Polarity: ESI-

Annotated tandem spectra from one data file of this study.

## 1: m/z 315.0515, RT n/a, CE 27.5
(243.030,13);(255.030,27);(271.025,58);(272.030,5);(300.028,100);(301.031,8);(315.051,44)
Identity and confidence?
[M-H]-, C16H12O7, COc1c(-c2ccc(O)c(O)c2)oc2cc(O)cc(O)c2c1=O, 3-O-methylquercetin [level 2] A positional isomer or stereoisomer could give the same spectrum.
Peaks: 243.030 = C13H7O5- (loss of C3H4O2) | 300.028 = C15H8O7-• | 315.051 = C16H11O7- (precursor)

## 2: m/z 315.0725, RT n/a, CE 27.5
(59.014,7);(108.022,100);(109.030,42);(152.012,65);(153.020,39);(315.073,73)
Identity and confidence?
Ion C13H15O9-, likely [M-H]- of C13H16O9; structure open.
Peaks: 59.014 = C2H3O2- | 108.022 = C6H4O2-• | 109.030 = C6H5O2- | 152.012 = C7H4O4-• | 153.020 = C7H5O4- | 315.073 = C13H15O9- (precursor)
Chance of each structure for C13H16O9 [M-H]-: gentisic acid 5-O-beta-glucoside, O=C(O)c1cc(OC2OC(CO)C(O)C(O)C2O)ccc1O: 0.15 | Protocatechuic acid 4-O-beta-glucoside, O=C(O)c1ccc(OC2OC(CO)C(O)C(O)C2O)c(O)c1: 0.04 | 2,3-dihydroxybenzoic acid 3-O-glucoside, O=C(O)c1cccc(OC2OC(CO)C(O)C(O)C2O)c1O: 0.03 | 2,5-dihydroxybenzoic acid 2-O-glucoside, O=C(O)c1cc(O)ccc1OC1OC(CO)C(O)C(O)C1O: 0.03 | something else: 0.75

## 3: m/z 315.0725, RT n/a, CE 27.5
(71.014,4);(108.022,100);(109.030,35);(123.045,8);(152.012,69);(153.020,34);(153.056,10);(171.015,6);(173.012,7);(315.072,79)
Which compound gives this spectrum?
Ion C13H15O9-, likely [M-H]- of C13H16O9; structure open.
Peaks: 71.014 = C3H3O2- | 108.022 = C6H4O2-• | 109.030 = C6H5O2- | 123.045 = C7H7O2- | 152.012 = C7H4O4-• | 153.020 = C7H5O4- | 153.056 = C8H9O3- | 171.015 = C3H7O8- | 315.072 = C13H15O9- (precursor)
Chance of each structure for C13H16O9 [M-H]-: gentisic acid 5-O-beta-glucoside, O=C(O)c1cc(OC2OC(CO)C(O)C(O)C2O)ccc1O: 0.15 | Protocatechuic acid 4-O-beta-glucoside, O=C(O)c1ccc(OC2OC(CO)C(O)C(O)C2O)c(O)c1: 0.04 | 2,3-dihydroxybenzoic acid 3-O-glucoside, O=C(O)c1cccc(OC2OC(CO)C(O)C(O)C2O)c1O: 0.03 | 2,5-dihydroxybenzoic acid 2-O-glucoside, O=C(O)c1cc(O)ccc1OC1OC(CO)C(O)C(O)C1O: 0.03 | something else: 0.75

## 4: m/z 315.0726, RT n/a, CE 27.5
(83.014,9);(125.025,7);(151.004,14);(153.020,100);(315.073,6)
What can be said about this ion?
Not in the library, but it fragments like garcimangosone D (O=C(c1ccccc1)c1c(O)cc(O)cc1OC1OC(CO)C(O)C(O)C1O) offset by -76.0313 = -C6H4. (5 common, 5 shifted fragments) That gives C13H16O9 ([M-H]-). The scaffold is a hypothesis.
Peaks: 83.014 = C4H3O2- | 125.025 = C6H5O3- | 153.020 = C7H5O4- | 315.073 = C13H15O9- (precursor)

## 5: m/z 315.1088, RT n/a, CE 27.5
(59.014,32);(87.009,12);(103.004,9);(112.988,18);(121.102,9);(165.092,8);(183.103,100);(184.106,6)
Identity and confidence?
Ion C14H19O8-, likely [M-H]- of C14H20O8; structure open.
Peaks: 59.014 = C2H3O2- | 87.009 = C3H3O3- | 103.004 = C3H3O4- | 112.988 = C4HO4- | 121.102 = C9H13- | 165.092 = C10H13O2- | 183.103 = C10H15O3-

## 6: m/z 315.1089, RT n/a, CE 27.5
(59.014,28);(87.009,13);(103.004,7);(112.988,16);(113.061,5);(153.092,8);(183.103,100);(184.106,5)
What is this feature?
Ion C14H19O8-, likely [M-H]- of C14H20O8; structure open.
Peaks: 59.014 = C2H3O2- | 87.009 = C3H3O3- | 103.004 = C3H3O4- | 112.988 = C4HO4- | 113.061 = C6H9O2- | 153.092 = C9H13O2- | 183.103 = C10H15O3-

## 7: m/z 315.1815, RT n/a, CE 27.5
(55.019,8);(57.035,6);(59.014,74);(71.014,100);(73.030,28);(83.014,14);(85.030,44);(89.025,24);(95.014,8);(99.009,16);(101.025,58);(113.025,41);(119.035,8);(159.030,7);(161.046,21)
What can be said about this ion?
Ion C16H27O6-, likely [M-H]- of C16H28O6; structure open.
Peaks: 55.019 = C3H3O- | 57.035 = C3H5O- | 59.014 = C2H3O2- | 71.014 = C3H3O2- | 73.030 = C3H5O2- | 83.014 = C4H3O2- | 85.030 = C4H5O2- | 89.025 = C3H5O3- | 95.014 = C5H3O2- | 99.009 = C4H3O3- | 101.025 = C4H5O3- | 113.025 = C5H5O3- | 119.035 = C4H7O4- | 159.030 = C6H7O5- | 161.046 = C6H9O5-
Chance of each structure for C16H28O6 [M-H]-: CC1=CCC(C(C)(C)OC2OC(CO)C(O)C(O)C2O)CC1: 0.05 | CC1(C)C2CCC1(C)C(OC1OC(CO)C(O)C(O)C1O)C2: 0.04 | Perilloside C, C=C(C)C1CCC(COC2OC(CO)C(O)C(O)C2O)CC1: 0.04 | Geranyl beta-D-glucopyranoside, CC(C)=CCCC(C)=CCOC1OC(CO)C(O)C(O)C1O: 0.04 | something else: 0.83

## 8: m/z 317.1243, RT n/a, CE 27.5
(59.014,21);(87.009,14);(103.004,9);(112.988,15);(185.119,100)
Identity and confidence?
Composition C14H21O8-; not identified further.
Peaks: 59.014 = C2H3O2- | 87.009 = C3H3O3- | 103.004 = C3H3O4- | 112.988 = C4HO4- | 185.119 = C10H17O3-

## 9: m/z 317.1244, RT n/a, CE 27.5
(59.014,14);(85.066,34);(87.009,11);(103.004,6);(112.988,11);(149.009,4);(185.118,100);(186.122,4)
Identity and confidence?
Composition C14H21O8-; not identified further.
Peaks: 59.014 = C2H3O2- | 85.066 = C5H9O- | 87.009 = C3H3O3- | 103.004 = C3H3O4- | 112.988 = C4HO4- | 149.009 = C4H5O6- | 185.118 = C10H17O3-

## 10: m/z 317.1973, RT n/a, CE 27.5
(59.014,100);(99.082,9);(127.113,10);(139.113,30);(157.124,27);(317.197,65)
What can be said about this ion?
Ion C16H29O6-, likely [M-H]- of C16H30O6; structure open.
Peaks: 59.014 = C2H3O2- | 99.082 = C6H11O- | 127.113 = C8H15O- | 139.113 = C9H15O- | 157.124 = C9H17O2- | 317.197 = C16H29O6- (precursor)

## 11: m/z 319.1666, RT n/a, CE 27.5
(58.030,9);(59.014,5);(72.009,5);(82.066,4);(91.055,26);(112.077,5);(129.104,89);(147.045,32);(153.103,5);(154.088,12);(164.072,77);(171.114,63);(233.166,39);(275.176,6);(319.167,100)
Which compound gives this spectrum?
Composition C17H23N2O4-; not identified further.
Peaks: 58.030 = C2H4NO- | 59.014 = C2H3O2- | 72.009 = C2H2NO2- | 82.066 = C5H8N- | 91.055 = C7H7- | 112.077 = C6H10NO- | 129.104 = C6H13N2O- | 147.045 = C9H7O2- | 153.103 = C8H13N2O- | 154.088 = C8H12NO2- | 164.072 = C9H10NO2- | 171.114 = C8H15N2O2- | 233.166 = C14H21N2O- (loss of C3H2O3) | 275.176 = C16H23N2O2- (loss of CO2) | 319.167 = C17H23N2O4- (precursor)

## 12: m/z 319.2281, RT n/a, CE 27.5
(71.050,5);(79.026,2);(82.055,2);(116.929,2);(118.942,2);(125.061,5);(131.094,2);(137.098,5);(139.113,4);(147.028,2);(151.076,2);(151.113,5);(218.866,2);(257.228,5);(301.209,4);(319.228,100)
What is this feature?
Composition C20H31O3-; not identified further.
Peaks: 71.050 = C4H7O- | 125.061 = C7H9O2- | 137.098 = C9H13O- | 139.113 = C9H15O- | 151.113 = C10H15O- | 257.228 = C19H29- (loss of CH2O3) | 319.228 = C20H31O3- (precursor)

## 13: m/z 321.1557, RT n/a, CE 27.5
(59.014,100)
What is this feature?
Ion C14H25O8-, likely [M-H]- of C14H26O8; structure open.
Peaks: 59.014 = C2H3O2-

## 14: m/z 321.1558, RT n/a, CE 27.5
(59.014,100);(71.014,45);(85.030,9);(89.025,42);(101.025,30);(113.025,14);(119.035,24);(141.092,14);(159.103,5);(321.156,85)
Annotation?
Ion C14H25O8-, likely [M-H]- of C14H26O8; structure open.
Peaks: 59.014 = C2H3O2- | 71.014 = C3H3O2- | 85.030 = C4H5O2- | 89.025 = C3H5O3- | 101.025 = C4H5O3- | 113.025 = C5H5O3- | 119.035 = C4H7O4- | 141.092 = C8H13O2- | 159.103 = C8H15O3- | 321.156 = C14H25O8- (precursor)

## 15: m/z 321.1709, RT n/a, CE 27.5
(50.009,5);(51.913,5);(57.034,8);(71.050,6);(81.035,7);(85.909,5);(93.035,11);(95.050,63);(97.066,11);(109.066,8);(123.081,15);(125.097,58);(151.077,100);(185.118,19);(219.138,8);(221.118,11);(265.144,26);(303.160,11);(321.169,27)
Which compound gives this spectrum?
Ion C18H25O5-, likely [M-H]- of C18H26O5; structure open.
Peaks: 57.034 = C3H5O- | 71.050 = C4H7O- | 81.035 = C5H5O- | 93.035 = C6H5O- | 95.050 = C6H7O- | 97.066 = C6H9O- | 109.066 = C7H9O- | 123.081 = C8H11O- | 125.097 = C8H13O- | 151.077 = C9H11O2- | 185.118 = C10H17O3- | 221.118 = C13H17O3- | 265.144 = C15H21O4- (loss of C3H4O) | 321.169 = C18H25O5- (precursor)

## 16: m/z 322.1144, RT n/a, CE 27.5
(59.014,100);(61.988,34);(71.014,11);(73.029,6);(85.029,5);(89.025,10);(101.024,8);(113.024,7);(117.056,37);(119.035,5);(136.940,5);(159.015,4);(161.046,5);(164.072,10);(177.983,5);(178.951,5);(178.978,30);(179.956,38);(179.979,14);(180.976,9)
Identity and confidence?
Best ion formula, uncertain: C12H20NO9-.
Peaks: 59.014 = C2H3O2- | 71.014 = C3H3O2- | 73.029 = C3H5O2- | 85.029 = C4H5O2- | 89.025 = C3H5O3- | 101.024 = C4H5O3- | 113.024 = C5H5O3- | 117.056 = C5H9O3- | 119.035 = C4H7O4- | 159.015 = C2H7O8- | 161.046 = C6H9O5- | 164.072 = C9H10NO2- | 179.956 = C3O9-•

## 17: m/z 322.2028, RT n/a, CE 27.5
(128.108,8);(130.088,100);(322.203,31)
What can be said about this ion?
Ion C18H28NO4-, likely [M-H]- of C18H29NO4; structure open.
Peaks: 128.108 = C7H14NO- | 130.088 = C6H12NO2- | 322.203 = C18H28NO4- (precursor)
Chance of each structure for C18H29NO4 [M-H]-: JA-L-Ile, CCC=CCC1C(=O)CCC1CC(=O)NC(C(=O)O)C(C)CC: 0.30 | CCC=CCC1C(=O)CCC1CC(=O)NC(CC(C)C)C(=O)O: 0.13 | something else: 0.57

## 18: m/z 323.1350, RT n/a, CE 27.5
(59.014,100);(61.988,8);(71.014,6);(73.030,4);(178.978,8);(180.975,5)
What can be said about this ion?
Composition C13H23O9-; not identified further.
Peaks: 59.014 = C2H3O2- | 71.014 = C3H3O2- | 73.030 = C3H5O2-

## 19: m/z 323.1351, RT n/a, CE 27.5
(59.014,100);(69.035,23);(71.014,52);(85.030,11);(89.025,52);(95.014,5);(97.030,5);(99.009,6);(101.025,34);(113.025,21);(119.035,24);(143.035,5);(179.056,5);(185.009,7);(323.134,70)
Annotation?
Composition C13H23O9-; not identified further.
Peaks: 59.014 = C2H3O2- | 69.035 = C4H5O- | 71.014 = C3H3O2- | 85.030 = C4H5O2- | 89.025 = C3H5O3- | 95.014 = C5H3O2- | 97.030 = C5H5O2- | 99.009 = C4H3O3- | 101.025 = C4H5O3- | 113.025 = C5H5O3- | 119.035 = C4H7O4- | 143.035 = C6H7O4- | 179.056 = C6H11O6- | 323.134 = C13H23O9- (precursor)

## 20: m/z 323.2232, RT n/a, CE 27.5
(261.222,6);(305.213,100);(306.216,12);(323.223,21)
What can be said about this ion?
Ion C19H31O4-, likely [M-H]- of C19H32O4; structure open.
Peaks: 261.222 = C18H29O- (loss of CH2O3) | 305.213 = C19H29O3- (loss of H2O) | 323.223 = C19H31O4- (precursor)

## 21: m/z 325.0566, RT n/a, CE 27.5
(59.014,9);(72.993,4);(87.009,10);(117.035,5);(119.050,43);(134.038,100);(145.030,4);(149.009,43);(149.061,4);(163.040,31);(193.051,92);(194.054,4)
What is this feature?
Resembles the [M-H]- spectrum of feruloyl malate (COc1cc(C=CC(=O)OC(CC(=O)O)C(=O)O)ccc1O, m/z 309.0616); the precursor differs by +O. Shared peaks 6, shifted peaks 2. Formula C14H14O9, [M-H]-. Suggests an extra oxygen (hydroxylated or oxidized form). Treat the relationship as a lead only.
Peaks: 72.993 = C2HO3- | 87.009 = C3H3O3- | 117.035 = C8H5O- | 134.038 = C8H6O2-• | 149.009 = C4H5O6- | 149.061 = C9H9O2- | 193.051 = C10H9O4-

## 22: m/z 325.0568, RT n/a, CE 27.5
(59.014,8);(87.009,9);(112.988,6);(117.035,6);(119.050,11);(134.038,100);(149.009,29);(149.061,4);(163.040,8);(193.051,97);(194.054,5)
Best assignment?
Level 3: related to the [M-H]- ion of feruloyl malate, COc1cc(C=CC(=O)OC(CC(=O)O)C(=O)O)ccc1O, with +O (+15.9949 Da). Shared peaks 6, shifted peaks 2. Ion C14H13O9-, neutral C14H14O9. Reads as an extra oxygen (hydroxylated or oxidized form). Treat the relationship as a lead only.
Peaks: 87.009 = C3H3O3- | 117.035 = C8H5O- | 134.038 = C8H6O2-• | 149.009 = C4H5O6- | 149.061 = C9H9O2- | 193.051 = C10H9O4-
